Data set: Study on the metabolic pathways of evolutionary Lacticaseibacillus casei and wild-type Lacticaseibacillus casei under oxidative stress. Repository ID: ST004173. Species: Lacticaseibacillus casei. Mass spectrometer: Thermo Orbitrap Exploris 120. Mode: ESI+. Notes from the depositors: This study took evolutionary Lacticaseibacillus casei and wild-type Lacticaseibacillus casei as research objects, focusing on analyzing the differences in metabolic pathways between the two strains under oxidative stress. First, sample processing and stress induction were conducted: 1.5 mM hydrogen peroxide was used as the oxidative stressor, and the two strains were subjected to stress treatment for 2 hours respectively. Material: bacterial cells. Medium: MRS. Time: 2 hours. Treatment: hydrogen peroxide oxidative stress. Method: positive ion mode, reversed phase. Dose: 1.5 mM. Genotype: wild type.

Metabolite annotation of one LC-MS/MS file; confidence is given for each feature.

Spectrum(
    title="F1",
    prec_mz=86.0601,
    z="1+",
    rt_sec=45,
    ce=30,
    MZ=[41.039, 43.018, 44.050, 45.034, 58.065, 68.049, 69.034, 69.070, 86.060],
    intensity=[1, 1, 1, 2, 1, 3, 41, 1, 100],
    ion=["", "", "", "C2H5O+ loss of C2H3N", "", "C4H6N+ loss of H2O", "C4H5O+ loss of NH3", "", "C4H8NO+ (precursor)"]
)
Composition C4H8NO+; not identified further. May be an in-source fragment.

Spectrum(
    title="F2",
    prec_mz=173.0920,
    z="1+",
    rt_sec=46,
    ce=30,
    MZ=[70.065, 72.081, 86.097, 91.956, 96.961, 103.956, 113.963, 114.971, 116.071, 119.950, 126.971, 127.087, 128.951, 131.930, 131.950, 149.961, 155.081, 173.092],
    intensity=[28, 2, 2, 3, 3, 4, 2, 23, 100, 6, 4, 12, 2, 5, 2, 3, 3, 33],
    ion=["C4H8N+ loss of C3H5NO3", "", "", "", "", "", "", "", "C5H10NO2+ loss of C2H3NO", "", "", "C6H11N2O+ loss of CH2O2", "", "", "", "", "", "C7H13N2O3+ (precursor)"]
)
Composition C7H13N2O3+; not identified further. Class: Carboxylic acids and derivatives. May be an in-source fragment.

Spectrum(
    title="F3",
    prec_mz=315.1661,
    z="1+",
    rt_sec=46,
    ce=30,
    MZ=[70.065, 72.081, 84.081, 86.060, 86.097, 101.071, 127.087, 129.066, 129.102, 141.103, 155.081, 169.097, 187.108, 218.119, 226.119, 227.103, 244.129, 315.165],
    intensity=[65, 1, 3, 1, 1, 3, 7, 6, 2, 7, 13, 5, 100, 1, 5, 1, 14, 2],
    ion=["C4H8N+", "", "", "", "", "", "C6H11N2O+ loss of C7H12N2O4", "C5H9N2O2+ loss of C8H14N2O3", "", "C7H13N2O+ loss of C6H10N2O4", "C7H11N2O2+ loss of C6H12N2O3", "C8H13N2O2+ loss of C5H10N2O3", "C8H15N2O3+ loss of C5H8N2O2", "", "C10H16N3O3+ loss of C3H7NO2", "", "C10H18N3O4+ loss of C3H5NO", "C13H23N4O5+ (precursor)"]
)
C13H23N4O5+; most likely C13H22N4O5 as [M+H]+. No structure assigned. Class: Polypeptides.
Possible structures for C13H22N4O5 [M+H]+ (probability): CC(N)C(=O)NCC(=O)N1CCCC1C(=O)NC(C)C(=O)O (in silico), p=21% | not listed, p=79%

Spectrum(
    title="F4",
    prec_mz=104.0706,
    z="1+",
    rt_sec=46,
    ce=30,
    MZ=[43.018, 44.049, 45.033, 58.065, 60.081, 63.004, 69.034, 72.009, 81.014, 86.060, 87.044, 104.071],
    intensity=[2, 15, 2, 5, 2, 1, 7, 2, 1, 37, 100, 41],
    ion=["", "C2H6N+ loss of C2H4O2", "", "C3H8N+ loss of CH2O2", "", "", "C4H5O+ loss of H2O + NH3", "", "", "C4H8NO+ loss of H2O", "C4H7O2+ loss of NH3", "C4H10NO2+ (precursor)"]
)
C4H10NO2+; most likely C4H9NO2 as [M+H]+. No structure assigned.
Possible structures for C4H9NO2 [M+H]+ (probability): gamma-Aminobutyric acid, NCCCC(=O)O, p=21% | not listed, p=79%

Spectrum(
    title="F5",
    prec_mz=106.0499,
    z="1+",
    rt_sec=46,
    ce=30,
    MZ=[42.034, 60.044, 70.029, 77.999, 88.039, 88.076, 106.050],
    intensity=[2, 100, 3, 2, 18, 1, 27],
    ion=["", "C2H6NO+ loss of CH2O2", "", "", "C3H6NO2+ loss of H2O", "", "C3H8NO3+ (precursor)"]
)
[M+H]+ of C3H7NO3: SERINE, NC(CO)C(=O)O. Class: Carboxylic acids and derivatives.
Possible structures for C3H7NO3 [M+H]+ (probability): SERINE, NC(CO)C(=O)O, p=92% | not listed, p=8%

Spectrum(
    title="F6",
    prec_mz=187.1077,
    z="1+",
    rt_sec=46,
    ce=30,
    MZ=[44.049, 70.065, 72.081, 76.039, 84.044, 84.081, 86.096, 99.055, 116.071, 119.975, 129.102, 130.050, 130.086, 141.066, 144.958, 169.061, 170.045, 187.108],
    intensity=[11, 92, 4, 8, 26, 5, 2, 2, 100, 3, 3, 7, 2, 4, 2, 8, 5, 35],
    ion=["C2H6N+ loss of C6H9NO3", "C4H8N+ loss of C4H7NO3", "", "C2H6NO2+ loss of C6H9NO", "C4H6NO+ loss of C4H9NO2", "C5H10N+ loss of C3H5NO3", "", "", "C5H10NO2+ loss of C3H5NO", "", "", "C5H8NO3+ loss of C3H7N", "", "", "", "", "", "C8H15N2O3+ (precursor)"]
)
Composition C8H15N2O3+; not identified further. Class: Carboxylic acids and derivatives.

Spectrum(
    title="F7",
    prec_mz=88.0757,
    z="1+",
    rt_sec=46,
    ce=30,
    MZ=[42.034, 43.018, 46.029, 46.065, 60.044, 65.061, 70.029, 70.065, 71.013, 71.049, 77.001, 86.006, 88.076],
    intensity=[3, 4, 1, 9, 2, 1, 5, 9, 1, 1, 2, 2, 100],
    ion=["C2H4N+ loss of C2H6O", "C2H3O+ loss of C2H7N", "CH4NO+ loss of C3H6", "C2H8N+ loss of C2H2O", "C2H6NO+ loss of C2H4", "", "", "C4H8N+ loss of H2O", "", "C4H7O+ loss of NH3", "", "", "C4H10NO+ (precursor)"]
)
C4H10NO+; most likely C4H9NO as [M+H]+. No structure assigned.
Possible structures for C4H9NO [M+H]+ (probability): Dimethylacetamide, CC(=O)N(C)C, p=30% | N-ethylacetamide, CCNC(C)=O, p=5% | Isobutyramide, CC(C)C(N)=O, p=3% | not listed, p=62%

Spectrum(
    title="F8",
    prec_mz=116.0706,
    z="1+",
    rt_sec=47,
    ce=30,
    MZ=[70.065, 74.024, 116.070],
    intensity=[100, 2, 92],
    ion=["C4H8N+ loss of CH2O2", "", "C5H10NO2+ (precursor)"]
)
Composition C5H10NO2+; not identified further. May be an in-source fragment.

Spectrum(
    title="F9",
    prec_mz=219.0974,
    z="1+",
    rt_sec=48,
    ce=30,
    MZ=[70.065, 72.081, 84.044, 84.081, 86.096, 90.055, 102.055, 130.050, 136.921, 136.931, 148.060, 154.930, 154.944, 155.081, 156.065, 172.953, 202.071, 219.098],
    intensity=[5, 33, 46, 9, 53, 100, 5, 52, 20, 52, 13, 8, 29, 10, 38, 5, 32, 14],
    ion=["C4H8N+ loss of C4H7NO5", "C4H10N+ loss of C4H5NO5", "C4H6NO+ loss of C4H9NO4", "C5H10N+ loss of C3H5NO5", "C5H12N+ loss of C3H3NO5", "C3H8NO2+ loss of C5H7NO3", "C4H8NO2+ loss of C4H7NO3", "C5H8NO3+ loss of C3H7NO2", "", "", "C5H10NO4+ loss of C3H5NO", "", "", "C7H11N2O2+ loss of CH2O2 + H2O", "C7H10NO3+ loss of CH5NO2", "", "C8H12NO5+ loss of NH3", "C8H15N2O5+ (precursor)"]
)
C8H15N2O5+; most likely C8H14N2O5 as [M+H]+. No structure assigned. Class: Carboxylic acids and derivatives.
Possible structures for C8H14N2O5 [M+H]+ (probability): CC(NC(=O)CCC(N)C(=O)O)C(=O)O, p=19% | not listed, p=81%

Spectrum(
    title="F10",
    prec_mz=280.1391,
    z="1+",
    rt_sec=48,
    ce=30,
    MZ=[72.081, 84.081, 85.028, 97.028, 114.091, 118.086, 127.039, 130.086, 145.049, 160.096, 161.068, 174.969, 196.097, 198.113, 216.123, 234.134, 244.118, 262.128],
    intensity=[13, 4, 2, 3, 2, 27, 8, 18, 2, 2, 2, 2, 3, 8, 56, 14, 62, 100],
    ion=["C4H10N+", "", "C4H5O2+ loss of C7H17NO5", "C5H5O2+ loss of C6H17NO5", "C6H12NO+ loss of C5H10O6", "C5H12NO2+ loss of C6H10O5", "C6H7O3+ loss of C5H15NO4", "", "", "C7H14NO3+ loss of C4H8O4", "", "", "C10H14NO3+ loss of CH8O4", "C10H16NO3+ loss of CH6O4", "C10H18NO4+ loss of CH2O2 + H2O", "C10H20NO5+ loss of CH2O2", "C11H18NO5+ loss of 2 H2O", "C11H20NO6+ loss of H2O"]
)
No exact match. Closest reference: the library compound, CC(C)CC(NC(C=O)C(O)C(O)C(O)CO)C(=O)O ([M+H]+ 294.1547), shifted by -14.0157 (-CH2). So [M+H]+ of C11H21NO7. Suggests one CH2 fewer (demethylated form or lower homolog). The scaffold is a hypothesis.

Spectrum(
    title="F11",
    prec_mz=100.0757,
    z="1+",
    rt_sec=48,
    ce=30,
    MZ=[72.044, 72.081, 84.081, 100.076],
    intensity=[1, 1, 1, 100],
    ion=["C3H6NO+ loss of C2H4", "C4H10N+ loss of CO", "", "C5H10NO+ (precursor)"]
)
Composition C5H10NO+; not identified further.
Possible structures for C5H9NO [M+H]+ (probability): 2,2-dimethylaziridine-1-carbaldehyde, CC1(C)CN1C=O, p=12% | 5-methyl-4-methylidene-1,2-oxazolidine, C=C1CNOC1C, p=5% | 1,3,3-trimethylaziridin-2-one, CN1C(=O)C1(C)C, p=4% | not listed, p=79%

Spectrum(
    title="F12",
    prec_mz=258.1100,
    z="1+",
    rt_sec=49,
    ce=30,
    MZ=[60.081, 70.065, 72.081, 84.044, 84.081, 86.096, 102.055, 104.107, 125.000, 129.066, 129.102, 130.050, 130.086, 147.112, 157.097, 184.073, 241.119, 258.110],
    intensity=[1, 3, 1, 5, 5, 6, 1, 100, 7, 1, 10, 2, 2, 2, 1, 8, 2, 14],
    ion=["C3H10N+ loss of C5H11O6P", "", "", "", "", "C5H12N+ loss of C3H9O6P", "", "C5H14NO+ loss of C3H7O5P", "C2H6O4P+ loss of C6H15NO2", "", "", "", "", "", "", "C5H15NO4P+ loss of C3H6O2", "", "C8H21NO6P+ (precursor)"]
)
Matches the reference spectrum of Glycero-3-phosphocholine. Formula C8H21NO6P, ion [M]+, structure C[N+](C)(C)CCOP(=O)(O)OCC(O)CO.

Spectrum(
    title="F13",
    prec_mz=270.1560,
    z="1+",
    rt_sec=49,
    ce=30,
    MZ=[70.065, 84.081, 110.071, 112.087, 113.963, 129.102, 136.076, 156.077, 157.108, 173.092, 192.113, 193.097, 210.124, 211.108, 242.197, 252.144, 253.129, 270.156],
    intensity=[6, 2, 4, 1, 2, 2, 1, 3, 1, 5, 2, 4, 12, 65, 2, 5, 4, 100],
    ion=["C4H8N+", "", "C5H8N3+ loss of C6H12N2O3", "", "", "", "", "C6H10N3O2+ loss of C5H10N2O", "", "C7H13N2O3+ loss of C4H7N3", "", "C10H13N2O2+ loss of CH7N3O", "C10H16N3O2+ loss of CH4N2O", "C10H15N2O3+ loss of CH5N3", "", "", "C11H17N4O3+ loss of NH3", "C11H20N5O3+ (precursor)"]
)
C11H20N5O3+; most likely C11H19N5O3 as [M+H]+. No structure assigned. Class: Carboxylic acids and derivatives.

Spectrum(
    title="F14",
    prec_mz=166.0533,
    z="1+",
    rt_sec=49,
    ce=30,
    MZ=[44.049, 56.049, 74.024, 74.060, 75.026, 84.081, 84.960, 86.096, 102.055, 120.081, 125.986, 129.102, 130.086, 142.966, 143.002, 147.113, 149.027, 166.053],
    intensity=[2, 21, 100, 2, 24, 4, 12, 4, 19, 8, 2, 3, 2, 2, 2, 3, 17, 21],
    ion=["", "C3H6N+ loss of C2H6O3S", "C2H4NO2+ loss of C3H8OS", "C3H8NO+ loss of C2H4O2S", "", "", "", "", "C4H8NO2+ (piece *CCC(N)C(=O)O)", "", "", "", "", "", "", "", "C5H9O3S+ loss of NH3", "C5H12NO3S+ (precursor)"]
)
[M+H]+, C5H11NO3S, CS(=O)CCC(N)C(=O)O, Methionine sulfoxide [level 2] Isomers are not excluded. (Organic acids and derivatives > Carboxylic acids and derivatives)

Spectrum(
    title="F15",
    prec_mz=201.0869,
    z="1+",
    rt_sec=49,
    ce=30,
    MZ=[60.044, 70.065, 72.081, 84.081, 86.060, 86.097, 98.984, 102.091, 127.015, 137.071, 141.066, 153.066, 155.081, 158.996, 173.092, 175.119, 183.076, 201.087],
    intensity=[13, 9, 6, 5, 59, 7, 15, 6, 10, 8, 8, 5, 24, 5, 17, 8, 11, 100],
    ion=["C2H6NO+ loss of C6H7NO3", "C4H8N+ loss of C4H5NO4", "C4H10N+ loss of C4H3NO4", "C5H10N+ loss of C3H3NO4", "C4H8NO+ loss of C4H5NO3", "C5H12N+ loss of C3HNO4", "", "C5H12NO+ loss of C3HNO3", "", "C7H9N2O+ loss of CH2O2 + H2O", "C6H9N2O2+ loss of C2H4O2", "C7H9N2O2+ loss of CH4O2", "C7H11N2O2+ loss of CH2O2", "", "C7H13N2O3+ loss of CO", "", "C8H11N2O3+ loss of H2O", "C8H13N2O4+ (precursor)"]
)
C8H13N2O4+; most likely C8H12N2O4 as [M+H]+. No structure assigned. Class: Carboxylic acids and derivatives.
Possible structures (probability): O=C1C(CO)N=C(O)C2CC(O)CN12 as [M+H]+, p=27% | 1-acetyl-3-(hydroxymethyl)-6-methylpiperazine-2,5-dione, CC(=O)N1C(=O)C(CO)NC(=O)C1C as [M+H]+, p=4% | Serinyl-Hydroxyproline, NC(CO)C(=O)N1CC(O)CC1C(=O)O as [M+H-H2O]+, p=4% | Hydroxyprolyl-Serine, O=C(O)C(CO)NC(=O)C1CC(O)CN1 as [M+H-H2O]+, p=3% | not listed, p=62%

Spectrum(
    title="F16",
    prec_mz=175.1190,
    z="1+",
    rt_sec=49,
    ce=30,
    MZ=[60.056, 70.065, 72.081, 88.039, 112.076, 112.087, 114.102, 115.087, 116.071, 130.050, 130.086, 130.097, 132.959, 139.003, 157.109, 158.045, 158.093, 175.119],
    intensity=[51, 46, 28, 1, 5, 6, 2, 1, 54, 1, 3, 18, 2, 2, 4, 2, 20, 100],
    ion=["", "C4H8N+ loss of C2H7N3O2", "C4H10N+ loss of C2H5N3O2", "", "", "C5H10N3+ loss of CH5NO2", "C5H12N3+ loss of CH3NO2", "C5H11N2O+ loss of CH4N2O", "C5H10NO2+ (piece *CCCC(N)C(=O)O)", "", "", "C5H12N3O+ loss of CH3NO", "", "", "C6H13N4O+ loss of H2O", "", "C6H12N3O2+ loss of NH3", "C6H15N4O2+ (precursor)"]
)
[M+H]+ of Arginine (C6H14N4O2); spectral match. N=C(N)NCCCC(N)C(=O)O. Belongs to Carboxylic acids and derivatives.

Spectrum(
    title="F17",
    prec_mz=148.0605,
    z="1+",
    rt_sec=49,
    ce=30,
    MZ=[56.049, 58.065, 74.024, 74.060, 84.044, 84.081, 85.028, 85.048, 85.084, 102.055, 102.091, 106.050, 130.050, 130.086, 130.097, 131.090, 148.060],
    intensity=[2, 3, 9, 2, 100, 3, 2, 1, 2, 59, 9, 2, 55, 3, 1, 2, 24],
    ion=["C3H6N+ loss of C2H4O4", "", "", "", "C4H6NO+ loss of CH2O2 + H2O", "", "C4H5O2+ loss of CH5NO2", "", "", "C4H8NO2+ loss of CH2O2", "", "", "C5H8NO3+ loss of H2O", "", "", "", "C5H10NO4+ (precursor)"]
)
[M+H]+, C5H9NO4, NC(CCC(=O)O)C(=O)O, glutamic acid [level 2]

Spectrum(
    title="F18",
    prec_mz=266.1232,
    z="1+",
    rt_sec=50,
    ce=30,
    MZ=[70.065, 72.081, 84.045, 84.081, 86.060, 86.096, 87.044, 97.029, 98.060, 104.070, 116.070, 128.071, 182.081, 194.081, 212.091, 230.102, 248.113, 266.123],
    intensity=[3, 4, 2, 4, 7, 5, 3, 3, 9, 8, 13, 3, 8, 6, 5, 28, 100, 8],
    ion=["", "", "C4H6NO+ loss of C6H14O6", "", "C4H8NO+ loss of C6H12O6", "", "", "C5H5O2+ loss of C5H15NO5", "C5H8NO+ loss of C5H12O6", "C4H10NO2+ loss of C6H10O5", "C5H10NO2+ loss of C5H10O5", "C6H10NO2+ loss of C4H10O5", "C9H12NO3+ loss of CH8O4", "C10H12NO3+ loss of H8O4", "C10H14NO4+ loss of 3 H2O", "C10H16NO5+ loss of 2 H2O", "C10H18NO6+ loss of H2O", "C10H20NO7+ (precursor)"]
)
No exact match. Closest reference: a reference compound, O=CC(NCC(O)CO)C(O)C(O)C(O)CO ([M+H]+ 254.1234), shifted by +12.0000 (+C). That gives C10H19NO7 ([M+H]+). Treat the relationship as a lead only.

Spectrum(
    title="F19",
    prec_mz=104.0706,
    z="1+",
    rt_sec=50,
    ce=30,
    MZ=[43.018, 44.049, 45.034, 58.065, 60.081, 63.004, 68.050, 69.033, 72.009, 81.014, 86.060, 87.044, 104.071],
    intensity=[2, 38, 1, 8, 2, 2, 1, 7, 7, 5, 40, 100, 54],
    ion=["", "C2H6N+ loss of C2H4O2", "", "C3H8N+ loss of CH2O2", "", "", "", "C4H5O+ loss of H2O + NH3", "", "", "C4H8NO+ loss of H2O", "C4H7O2+ loss of NH3", "C4H10NO2+ (precursor)"]
)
C4H10NO2+; most likely C4H9NO2 as [M+H]+. No structure assigned.
Possible structures for C4H9NO2 [M+H]+ (probability): gamma-Aminobutyric acid, NCCCC(=O)O, p=21% | not listed, p=79%

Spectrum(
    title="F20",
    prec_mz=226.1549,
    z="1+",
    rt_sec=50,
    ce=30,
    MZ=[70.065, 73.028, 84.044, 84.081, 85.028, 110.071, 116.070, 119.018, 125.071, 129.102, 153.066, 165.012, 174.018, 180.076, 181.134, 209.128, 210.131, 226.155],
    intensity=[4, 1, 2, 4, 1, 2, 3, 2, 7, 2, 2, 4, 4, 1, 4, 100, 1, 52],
    ion=["", "", "", "C5H10N+ loss of C6H10N2O2", "", "", "", "", "C6H9N2O+ loss of C5H11NO", "", "", "", "", "", "", "C11H17N2O2+ loss of NH3", "", "C11H20N3O2+ (precursor)"]
)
C11H20N3O2+; most likely C11H19N3O2 as [M+H]+. No structure assigned. Class: Carboxylic acids and derivatives.
Possible structures for C11H19N3O2 [M+H]+ (probability): NCCCCC1NC(=O)C2CCCN2C1=O, p=40% | not listed, p=60%

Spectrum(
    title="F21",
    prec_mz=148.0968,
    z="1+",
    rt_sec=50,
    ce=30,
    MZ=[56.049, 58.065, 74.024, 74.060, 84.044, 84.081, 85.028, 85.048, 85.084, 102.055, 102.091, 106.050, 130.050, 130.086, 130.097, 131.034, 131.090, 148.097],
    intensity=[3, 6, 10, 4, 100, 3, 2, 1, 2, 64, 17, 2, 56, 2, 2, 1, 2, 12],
    ion=["", "C3H8N+ loss of C3H6O3", "C2H4NO2+ loss of C4H10O", "", "C4H6NO+ loss of C2H8O2", "", "", "", "", "C4H8NO2+ loss of C2H6O", "C5H12NO+ loss of CH2O2", "", "", "", "", "", "", "C6H14NO3+ (precursor)"]
)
Composition C6H14NO3+; not identified further. Class: Carboxylic acids and derivatives.

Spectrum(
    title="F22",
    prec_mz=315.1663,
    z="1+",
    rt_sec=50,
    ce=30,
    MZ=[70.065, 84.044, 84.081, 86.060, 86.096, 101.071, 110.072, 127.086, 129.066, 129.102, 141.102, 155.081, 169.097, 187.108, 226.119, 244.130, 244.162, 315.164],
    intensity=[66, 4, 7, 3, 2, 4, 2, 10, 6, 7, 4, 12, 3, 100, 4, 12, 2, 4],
    ion=["C4H8N+", "C4H6NO+", "C5H10N+", "", "", "C4H9N2O+", "", "C6H11N2O+ loss of C7H12N2O4", "C5H9N2O2+ loss of C8H14N2O3", "C6H13N2O+ loss of C7H10N2O4", "", "C7H11N2O2+ loss of C6H12N2O3", "", "C8H15N2O3+ loss of C5H8N2O2", "C10H16N3O3+ loss of C3H7NO2", "C10H18N3O4+ loss of C3H5NO", "", "C13H23N4O5+ (precursor)"]
)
C13H23N4O5+; most likely C13H22N4O5 as [M+H]+. No structure assigned. Class: Polypeptides.
Possible structures for C13H22N4O5 [M+H]+ (probability): CC(N)C(=O)NCC(=O)N1CCCC1C(=O)NC(C)C(=O)O (in silico), p=21% | not listed, p=79%

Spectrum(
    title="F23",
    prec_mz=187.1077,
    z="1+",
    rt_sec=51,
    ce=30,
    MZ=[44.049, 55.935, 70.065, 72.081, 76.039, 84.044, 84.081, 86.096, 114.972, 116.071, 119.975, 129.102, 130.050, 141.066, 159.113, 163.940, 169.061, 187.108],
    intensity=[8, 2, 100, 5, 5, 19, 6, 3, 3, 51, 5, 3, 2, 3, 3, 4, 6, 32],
    ion=["C2H6N+ loss of C6H9NO3", "", "C4H8N+ loss of C4H7NO3", "C4H10N+ loss of C4H5NO3", "C2H6NO2+ loss of C6H9NO", "C4H6NO+ loss of C4H9NO2", "C5H10N+ loss of C3H5NO3", "", "", "C5H10NO2+ loss of C3H5NO", "", "", "", "", "", "", "", "C8H15N2O3+ (precursor)"]
)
Composition C8H15N2O3+; not identified further. Class: Carboxylic acids and derivatives. May be an in-source fragment of F22.

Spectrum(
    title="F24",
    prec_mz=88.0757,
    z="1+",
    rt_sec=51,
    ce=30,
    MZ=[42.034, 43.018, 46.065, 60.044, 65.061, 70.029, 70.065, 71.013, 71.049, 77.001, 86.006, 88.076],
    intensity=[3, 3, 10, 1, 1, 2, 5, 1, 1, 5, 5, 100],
    ion=["C2H4N+ loss of C2H6O", "C2H3O+ loss of C2H7N", "C2H8N+ loss of C2H2O", "C2H6NO+ loss of C2H4", "", "", "C4H8N+ loss of H2O", "", "C4H7O+ loss of NH3", "", "", "C4H10NO+ (precursor)"]
)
Composition C4H10NO+; not identified further. May be an in-source fragment.

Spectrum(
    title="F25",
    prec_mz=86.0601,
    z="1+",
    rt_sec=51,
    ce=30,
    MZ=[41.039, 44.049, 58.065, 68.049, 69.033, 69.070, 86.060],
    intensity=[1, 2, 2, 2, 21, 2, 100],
    ion=["", "C2H6N+ loss of C2H2O", "C3H8N+ loss of CO", "C4H6N+ loss of H2O", "C4H5O+ loss of NH3", "", "C4H8NO+ (precursor)"]
)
Composition C4H8NO+; not identified further. May be an in-source fragment.

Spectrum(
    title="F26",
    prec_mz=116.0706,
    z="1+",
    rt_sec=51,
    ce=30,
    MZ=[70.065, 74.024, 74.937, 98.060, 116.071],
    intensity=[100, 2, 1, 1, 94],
    ion=["C4H8N+ loss of CH2O2", "", "", "", "C5H10NO2+ (precursor)"]
)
Composition C5H10NO2+; not identified further. May be an in-source fragment.

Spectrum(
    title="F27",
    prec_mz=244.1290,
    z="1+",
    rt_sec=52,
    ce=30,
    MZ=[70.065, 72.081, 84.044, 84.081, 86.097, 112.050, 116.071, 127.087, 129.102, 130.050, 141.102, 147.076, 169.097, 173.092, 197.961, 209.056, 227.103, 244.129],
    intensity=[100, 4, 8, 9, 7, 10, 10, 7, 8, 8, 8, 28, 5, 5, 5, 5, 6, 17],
    ion=["C4H8N+ loss of C6H10N2O4", "", "C4H6NO+ loss of C6H12N2O3", "C5H10N+ loss of C5H8N2O4", "C5H12N+ loss of C5H6N2O4", "C4H6N3O+ loss of C6H12O3", "C5H10NO2+ loss of C5H8N2O2", "C6H11N2O+ loss of C4H7NO3", "C6H13N2O+ loss of C4H5NO3", "C5H8NO3+ loss of C5H10N2O", "C7H13N2O+ loss of C3H5NO3", "C5H11N2O3+ loss of C5H7NO", "C8H13N2O2+ loss of C2H5NO2", "C7H13N2O3+ loss of C3H5NO", "", "", "C10H15N2O4+ loss of NH3", "C10H18N3O4+ (precursor)"]
)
C10H18N3O4+; most likely C10H17N3O4 as [M+H]+. No structure assigned.
Possible structures for C10H17N3O4 [M+H]+ (probability): Pro-Gln, NC(=O)CCC(NC(=O)C1CCCN1)C(=O)O, p=40% | not listed, p=60%

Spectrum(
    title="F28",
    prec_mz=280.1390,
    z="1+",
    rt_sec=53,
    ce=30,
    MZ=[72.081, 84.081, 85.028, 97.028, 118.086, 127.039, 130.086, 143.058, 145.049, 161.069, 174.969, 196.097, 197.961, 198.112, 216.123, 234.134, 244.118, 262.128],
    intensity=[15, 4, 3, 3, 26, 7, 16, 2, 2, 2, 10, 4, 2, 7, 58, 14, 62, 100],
    ion=["C4H10N+", "", "C4H5O2+ loss of C7H17NO5", "C5H5O2+ loss of C6H17NO5", "C5H12NO2+ loss of C6H10O5", "C6H7O3+ loss of C5H15NO4", "", "", "", "", "", "C10H14NO3+ loss of CH8O4", "", "C10H16NO3+ loss of CH6O4", "C10H18NO4+ loss of CH2O2 + H2O", "C10H20NO5+ loss of CH2O2", "C11H18NO5+ loss of 2 H2O", "C11H20NO6+ loss of H2O"]
)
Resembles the [M+H]+ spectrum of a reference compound (CC(C)CC(NC(C=O)C(O)C(O)C(O)CO)C(=O)O, m/z 294.1547); the precursor differs by -CH2. Formula C11H21NO7, [M+H]+. Treat the relationship as a lead only.

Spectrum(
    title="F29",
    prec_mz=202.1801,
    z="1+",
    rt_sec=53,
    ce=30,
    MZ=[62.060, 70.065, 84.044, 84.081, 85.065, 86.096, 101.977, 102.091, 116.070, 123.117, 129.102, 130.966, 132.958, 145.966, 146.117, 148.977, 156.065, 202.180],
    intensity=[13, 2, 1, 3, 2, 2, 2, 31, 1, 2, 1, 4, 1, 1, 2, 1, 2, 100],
    ion=["C2H8NO+ loss of C9H16O", "", "", "C5H10N+ loss of C6H14O2", "C5H9O+ loss of C6H15NO", "", "", "C5H12NO+ loss of C6H12O", "", "C9H15+ loss of C2H9NO2", "", "", "", "", "C7H16NO2+ loss of C4H8", "", "", "C11H24NO2+ (precursor)"]
)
[M+H]+ of C11H23NO2. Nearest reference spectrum 4-Hydroxy-1-(2-hydroxyethyl)-2,2,6,6-tetramethylpiperidine, CC1(C)CC(O)CC(C)(C)N1CCO; the fit is partial, so an isomer is as likely.
